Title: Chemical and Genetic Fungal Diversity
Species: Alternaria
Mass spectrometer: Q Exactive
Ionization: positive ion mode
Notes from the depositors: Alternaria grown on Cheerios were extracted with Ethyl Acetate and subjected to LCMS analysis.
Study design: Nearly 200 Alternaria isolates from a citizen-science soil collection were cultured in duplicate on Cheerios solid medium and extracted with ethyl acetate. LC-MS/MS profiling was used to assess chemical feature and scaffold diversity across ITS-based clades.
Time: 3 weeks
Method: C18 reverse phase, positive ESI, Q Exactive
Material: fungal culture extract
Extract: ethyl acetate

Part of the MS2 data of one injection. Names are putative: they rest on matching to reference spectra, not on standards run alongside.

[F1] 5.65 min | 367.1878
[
163.0366(196) <C7H8NaO3+>
164.0400(9)
198.1128(5)
199.1161(5)
227.1407(231) <C14H20NaO+ (C7H8O3 lost)>
228.1443(23)
268.1678(7)
367.1879(1000) <C21H28NaO4+ precursor>
]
Ion C21H28NaO4+, likely [M+Na]+ of C21H28O4; structure open.
Ranked candidates for C21H28O4 [M+Na]+: CC1CC(=O)C2=C(O1)OC1(C)CCC3C(C)(C)C=CC(=O)C3(C)C1C2, p=16%; CC1CC2=C(CC3C(C)(CCC4C(C)(C)C=CC(=O)C43C)O2)C(=O)O1, p=9%; CC(C=O)=CCCC(C)C1=CCC2(C)OC3=C(CC12)C(=O)CCC3O, p=5%; none of these, p=70%

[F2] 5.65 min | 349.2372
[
69.0700(161) <C5H9+>
81.0700(428) <C6H9+>
95.0492(456) <C6H7O+>
95.0856(359) <C7H11+>
107.0855(215) <C8H11+>
109.1013(697) <C8H13+>
119.0856(152) <C9H11+>
121.1013(317) <C9H13+>
123.0441(598) <C7H7O2+>
133.1013(145) <C10H13+>
135.1169(298) <C10H15+>
141.0547(514) <C7H9O3+>
147.1170(138) <C11H15+>
161.0962(158) <C11H13O+ (C10H20O3 lost)>
163.1118(145) <C11H15O+ (C10H18O3 lost)>
189.1640(222) <C14H21+ (C7H12O4 lost)>
191.1797(340) <C14H23+ (C7H10O4 lost)>
203.1068(171) <C13H15O2+ (C8H18O2 lost)>
203.1797(151) <C15H23+ (C6H10O4 lost)>
209.1902(189) <C14H25O+ (C7H8O3 lost)>
213.1275(148)
221.1169(452) <C13H17O3+ (C8H16O lost)>
225.1277(152)
295.2057(298) <C21H27O+ (3 H2O lost)>
313.2162(569) <C21H29O2+ (2 H2O lost)>
330.2138(137)
331.2267(746) <C21H31O3+ (H2O lost)>
349.2372(1000) <C21H33O4+ precursor>
]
Ion C21H33O4+, likely [M+H]+ of C21H32O4; structure open.

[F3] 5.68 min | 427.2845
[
67.0544(92) <C5H7+>
81.0700(50) <C6H9+>
85.0648(366) <C5H9O+>
95.0855(66) <C7H11+>
113.0597(223) <C6H9O2+>
123.0805(65) <C8H11O+>
133.1013(53) <C10H13+>
143.0856(187) <C11H11+>
145.1014(53) <C11H13+>
157.1012(60) <C12H13+>
159.1169(53) <C12H15+>
171.1169(55) <C13H15+>
197.1326(56) <C15H17+>
209.1325(177) <C16H17+>
249.1639(283) <C19H21+ (C8H18O4 lost)>
267.1744(1000) <C19H23O+ (C8H16O3 lost)>
268.1779(142)
269.1900(66) <C19H25O+ (C8H14O3 lost)>
279.2105(90) <C21H27+ (C6H12O4 lost)>
285.1850(234) <C19H25O2+ (C8H14O2 lost)>
295.2054(75) <C21H27O+ (C6H12O3 lost)>
297.2212(164) <C21H29O+ (C6H10O3 lost)>
313.2163(49) <C21H29O2+ (C6H10O2 lost)>
351.2312(50) <C24H31O2+ (C3H8O2 lost)>
391.2630(231) <C27H35O2+ (2 H2O lost)>
409.2733(494) <C27H37O3+ (H2O lost)>
410.2764(92)
427.2838(374) <C27H39O4+ precursor>
]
Composition C27H39O4+; not identified further.

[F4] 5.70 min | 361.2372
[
67.0544(174) <C5H7+>
81.0699(461) <C6H9+>
95.0492(786) <C6H7O+>
95.0856(342) <C7H11+>
96.0525(199)
107.0856(214) <C8H11+>
109.1012(779) <C8H13+>
110.1046(313)
119.0856(182) <C9H11+>
123.0441(1000) <C7H7O2+>
124.0475(241)
125.0597(200) <C7H9O2+>
133.1013(172) <C10H13+>
147.1170(163) <C11H15+>
155.0704(549) <C8H11O3+>
156.0738(187)
175.1119(174) <C12H15O+ (C10H18O3 lost)>
185.0963(160) <C13H13O+ (C9H20O3 lost)>
189.1640(176) <C14H21+ (C8H12O4 lost)>
190.1672(221)
203.1069(195) <C13H15O2+ (C9H18O2 lost)>
209.1903(171) <C14H25O+ (C8H8O3 lost)>
235.1327(319) <C14H19O3+ (C8H14O lost)>
236.1361(244)
294.1934(165)
313.2159(208) <C21H29O2+ (CH4O2 lost)>
344.2301(328)
345.2405(191)
]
Ion C22H33O4+, likely [M+H]+ of C22H32O4; structure open.

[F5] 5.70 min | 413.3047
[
67.0544(114) <C5H7+>
71.0492(68) <C4H7O+>
85.0648(475) <C5H9O+>
95.0855(83) <C7H11+>
107.0855(78) <C8H11+>
109.1012(82) <C8H13+>
113.0597(324) <C6H9O2+>
121.1012(82) <C9H13+>
143.0856(118) <C11H11+>
145.1012(105) <C11H13+>
147.1169(80) <C11H15+>
157.1012(93) <C12H13+>
159.1169(105) <C12H15+>
161.1327(71) <C12H17+>
171.1169(93) <C13H15+>
182.1178(155)
214.1075(278)
253.1952(1000) <C19H25+ (C8H16O3 lost)>
254.1987(145)
269.1901(85) <C19H25O+ (C8H16O2 lost)>
271.2058(752) <C19H27O+ (C8H14O2 lost)>
272.2094(97)
281.2264(95) <C21H29+ (C6H12O3 lost)>
283.2417(113) <C21H31+ (C6H10O3 lost)>
299.2373(66) <C21H31O+ (C6H10O2 lost)>
377.2837(97) <C27H37O+ (2 H2O lost)>
395.2949(225) <C27H39O2+ (H2O lost)>
413.3047(674) <C27H41O3+ precursor>
]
Composition C27H41O3+; not identified further.

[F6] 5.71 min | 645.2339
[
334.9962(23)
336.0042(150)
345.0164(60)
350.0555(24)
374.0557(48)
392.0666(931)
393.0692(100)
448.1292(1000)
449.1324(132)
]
No confident match or formula.

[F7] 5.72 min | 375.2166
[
95.0492(551) <C6H7O+>
95.0856(254) <C7H11+>
119.0856(122) <C9H11+>
121.1012(142) <C9H13+>
123.0441(759) <C7H7O2+>
125.0598(124) <C7H9O2+>
145.1012(216) <C11H13+>
147.1169(186) <C11H15+>
155.0704(343) <C8H11O3+>
173.1326(167) <C13H17+>
175.1119(150) <C12H15O+>
175.1483(181) <C13H19+>
187.1483(139) <C14H19+ (C8H12O5 lost)>
201.0913(128) <C13H13O2+ (C9H18O3 lost)>
201.1275(159) <C14H17O+ (C8H14O4 lost)>
203.1070(126) <C13H15O2+ (C9H16O3 lost)>
203.1432(360) <C14H19O+ (C8H12O4 lost)>
221.1534(157) <C14H21O2+ (C8H10O3 lost)>
235.1326(313) <C14H19O3+ (C8H12O2 lost)>
279.1744(284) <C20H23O+ (C2H8O4 lost)>
297.1848(443) <C20H25O2+ (C2H6O3 lost)>
307.1695(221) <C21H23O2+ (CH8O3 lost)>
325.1798(360) <C21H25O3+ (CH6O2 lost)>
329.2111(1000) <C21H29O3+ (CH2O2 lost)>
330.2141(140)
339.1954(138) <C22H27O3+ (2 H2O lost)>
357.2061(664) <C22H29O4+ (H2O lost)>
375.2170(418) <C22H31O5+ precursor>
]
Composition C22H31O5+; not identified further.

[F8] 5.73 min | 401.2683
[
81.0700(530) <C6H9+>
93.0700(317) <C7H9+>
95.0856(540) <C7H11+>
105.0700(458) <C8H9+>
107.0856(527) <C8H11+>
109.1013(458) <C8H13+>
119.0856(394) <C9H11+>
121.1013(342) <C9H13+>
123.1169(312) <C9H15+>
135.1170(605) <C10H15+>
145.1013(770) <C11H13+>
149.1327(282) <C11H17+>
159.1170(499) <C12H15+>
173.1325(381) <C13H17+>
177.0524(714)
177.0884(752)
178.0558(345)
196.0969(347)
201.1641(906) <C15H21+>
217.1228(259) <C14H17O2+ (C11H20O2 lost)>
245.1523(597)
246.1548(608)
247.1680(665)
255.2109(507) <C19H27+ (C6H10O4 lost)>
291.1592(306) <C17H23O4+ (C8H14 lost)>
355.2634(1000) <C24H35O2+ (CH2O2 lost)>
372.2451(317)
401.2657(274) <C25H37O4+ precursor>
]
Composition C25H37O4+; not identified further.

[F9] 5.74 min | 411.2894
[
57.0702(39)
67.0544(111) <C5H7+>
71.0492(41) <C4H7O+>
85.0648(555) <C5H9O+>
95.0492(40)
95.0855(45) <C7H11+>
113.0597(364) <C6H9O2+>
119.0856(43) <C9H11+>
121.1012(39)
123.0805(39)
145.1011(79) <C11H13+>
147.1168(53) <C11H15+>
159.1168(100) <C12H15+>
182.1177(60)
199.1482(75) <C15H19+>
211.1480(53) <C16H19+>
214.1074(100)
251.1795(123) <C19H23+ (C8H16O3 lost)>
269.1900(1000) <C19H25O+ (C8H14O2 lost)>
270.1934(121)
281.2262(61) <C21H29+ (C6H10O3 lost)>
297.2212(129) <C21H29O+ (C6H10O2 lost)>
299.2367(86) <C21H31O+ (C6H8O2 lost)>
353.2469(58) <C24H33O2+ (C3H6O lost)>
375.2679(44) <C27H35O+ (2 H2O lost)>
393.2785(167) <C27H37O2+ (H2O lost)>
394.2781(48)
411.2887(333) <C27H39O3+ precursor>
]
Composition C27H39O3+; not identified further.

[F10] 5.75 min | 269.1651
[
81.0699(11)
107.0857(12)
135.0804(27)
145.1013(12)
148.0757(556) <C9H10NO+ (C8H11N lost)>
149.0793(24)
159.1170(16)
169.0516(21)
195.1168(12)
209.1329(17)
210.0915(13) <C14H12NO+ (C3H9N lost)>
254.1415(134) <C16H18N2O+•>
269.1651(1000) <C17H21N2O+ precursor>
]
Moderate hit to Michler`s ketone, CN(C)c1ccc(C(=O)c2ccc(N(C)C)cc2)cc1; C17H20N2O as [M+H]+. The formula is firmer than the structure.

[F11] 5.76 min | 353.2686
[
67.0544(366) <C5H7+>
79.0543(116) <C6H7+>
81.0699(553) <C6H9+>
93.0699(241) <C7H9+>
95.0856(529) <C7H11+>
105.0700(104) <C8H9+>
107.0856(244) <C8H11+>
109.1013(361) <C8H13+>
119.0855(124) <C9H11+>
121.1012(316) <C9H13+>
123.1168(251) <C9H15+>
131.0857(127) <C10H11+>
133.1012(123) <C10H13+>
135.1169(285) <C10H15+>
137.1326(105) <C10H17+>
145.1013(135) <C11H13+>
147.1169(128) <C11H15+>
149.1325(248) <C11H17+>
159.1169(166) <C12H15+ (C9H22O4 lost)>
161.1326(128) <C12H17+ (C9H20O4 lost)>
163.1482(171) <C12H19+ (C9H18O4 lost)>
173.1326(193) <C13H17+ (C8H20O4 lost)>
187.1483(131) <C14H19+ (C7H18O4 lost)>
243.2107(295) <C18H27+ (C3H10O4 lost)>
261.2214(1000) <C18H29O+ (C3H8O3 lost)>
262.2248(124)
335.2586(156) <C21H35O3+ (H2O lost)>
353.2702(304) <C21H37O4+ precursor>
]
[M+H]+ of MG 18:3, C21H36O4.

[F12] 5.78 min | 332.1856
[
81.0700(163) <C6H9+>
84.0445(115) <C4H6NO+>
95.0492(134) <C6H7O+>
95.0856(149) <C7H11+>
102.0550(168) <C4H8NO2+>
107.0856(177) <C8H11+>
109.1013(197) <C8H13+>
121.1013(124) <C9H13+>
123.0441(155) <C7H7O2+>
133.1013(105) <C10H13+ (C9H13NO4 lost)>
135.1169(170) <C10H15+ (C9H11NO4 lost)>
141.0547(75) <C7H9O3+ (C12H17NO lost)>
144.0656(134) <C6H10NO3+ (C13H16O lost)>
147.1169(153) <C11H15+ (C8H11NO4 lost)>
149.1327(86) <C11H17+ (C8H9NO4 lost)>
152.0343(354) <C7H6NO3+ (C12H20O lost)>
161.1326(107) <C12H17+ (C7H9NO4 lost)>
163.1482(782) <C12H19+ (C7H7NO4 lost)>
170.0448(218) <C7H8NO4+ (C12H18 lost)>
188.0555(681)
189.1276(121) <C13H17O+ (C6H9NO3 lost)>
191.1798(97) <C14H23+ (C5H3NO4 lost)>
286.0583(75)
291.0637(110)
304.1907(469) <C18H26NO3+ (CO lost)>
313.2164(136)
314.1757(137) <C19H24NO3+ (H2O lost)>
332.1862(1000) <C19H26NO4+ precursor>
]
Composition C19H26NO4+; not identified further.
